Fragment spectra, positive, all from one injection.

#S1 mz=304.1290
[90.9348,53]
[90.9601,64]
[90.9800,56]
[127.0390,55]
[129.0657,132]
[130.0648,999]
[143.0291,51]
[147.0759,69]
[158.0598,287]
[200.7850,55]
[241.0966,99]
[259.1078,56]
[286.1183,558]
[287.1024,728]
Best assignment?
Ion C15H18N3O4+, likely [M+H]+ of C15H17N3O4; structure open. Likely class: Carboxylic acids and derivatives. Elutes at 312 s.
Peak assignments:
129.0657 C5H9N2O2+
130.0648 C9H8N+
147.0759 C5H11N2O3+
158.0598 C10H8NO+
241.0966 C14H13N2O2+
259.1078 C14H15N2O3+
286.1183 C15H16N3O3+
287.1024 C15H15N2O4+
Structure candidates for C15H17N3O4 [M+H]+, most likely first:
indol-3-ylacetylglutamine, NC(=O)CCC(NC(=O)Cc1c[nH]c2ccccc12)C(=O)O, p=0.38
NC(=O)CCC(NC(=O)Cc1cc2ccccc2[nH]1)C(=O)O, p=0.04
none of these, p=0.58

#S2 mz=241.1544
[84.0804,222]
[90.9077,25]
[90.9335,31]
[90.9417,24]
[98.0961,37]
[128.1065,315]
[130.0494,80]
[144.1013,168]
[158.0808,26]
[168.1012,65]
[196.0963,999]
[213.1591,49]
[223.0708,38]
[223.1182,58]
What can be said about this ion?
Composition C12H21N2O3+; not identified further. Elutes at 79 s.
Peak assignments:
84.0804 C5H10N+
128.1065 C7H14NO+
130.0494 C5H8NO3+
144.1013 C7H14NO2+
168.1012 C9H14NO2+
196.0963 C10H14NO3+
213.1591 C11H21N2O2+

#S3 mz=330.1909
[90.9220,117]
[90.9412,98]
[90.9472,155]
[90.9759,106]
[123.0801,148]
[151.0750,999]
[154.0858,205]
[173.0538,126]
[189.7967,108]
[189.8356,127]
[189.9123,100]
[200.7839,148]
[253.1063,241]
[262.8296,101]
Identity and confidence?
Composition C16H28NO6+; not identified further. Elutes at 303 s.
Peak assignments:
123.0801 C8H11O+
151.0750 C9H11O2+
154.0858 C8H12NO2+
253.1063 C13H17O5+
Structure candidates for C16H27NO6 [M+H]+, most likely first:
COc1ccc(COCC(O)CNCCOCCO)cc1OC, p=0.13
none of these, p=0.87

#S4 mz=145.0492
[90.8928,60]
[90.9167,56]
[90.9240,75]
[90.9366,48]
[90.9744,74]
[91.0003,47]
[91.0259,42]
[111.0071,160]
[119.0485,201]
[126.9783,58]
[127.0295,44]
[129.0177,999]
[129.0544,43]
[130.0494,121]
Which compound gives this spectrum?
Composition C6H9O4+; not identified further. Elutes at 64 s.
Peak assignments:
111.0071 C5H3O3+
129.0177 C5H5O4+

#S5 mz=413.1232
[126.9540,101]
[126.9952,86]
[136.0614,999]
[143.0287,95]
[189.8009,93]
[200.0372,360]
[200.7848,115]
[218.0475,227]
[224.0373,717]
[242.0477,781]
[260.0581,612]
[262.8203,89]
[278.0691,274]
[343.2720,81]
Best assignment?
Ion C15H21N6O6S+, likely [M+H]+ of C15H20N6O6S; structure open. Likely class: 5'-deoxyribonucleosides. Elutes at 106 s.
Peak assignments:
136.0614 C5H6N5+
200.0372 C8H10NO3S+
218.0475 C8H12NO4S+
224.0373 C10H10NO3S+
242.0477 C10H12NO4S+
260.0581 C10H14NO5S+
Structure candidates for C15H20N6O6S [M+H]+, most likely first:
CC(=O)NC(CSCC1OC(n2cnc3c(N)ncnc32)C(O)C1O)C(=O)O (in silico), p=0.19
none of these, p=0.81

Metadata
Sample origin: Homo sapiens
MS platform: LTQ Orbitrap
Study design: Postprandial urine metabolomics in a randomized, single-blinded, two-arm trial of bilberry (Vaccinium myrtillus) and blueberry (Vaccinium corymbosum) supplements. Urine was collected at baseline and several times after intake to follow metabolite kinetics. The data were used to test feature-based molecular networking with nutrition-specific spectral libraries.
Treatment: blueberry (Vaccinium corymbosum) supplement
Material: urine
Time: 240 min
Method: positive ionization, DDA, LTQ Orbitrap
Title: FBMN Bilberry Blueberry Intervention Human Trial Urine
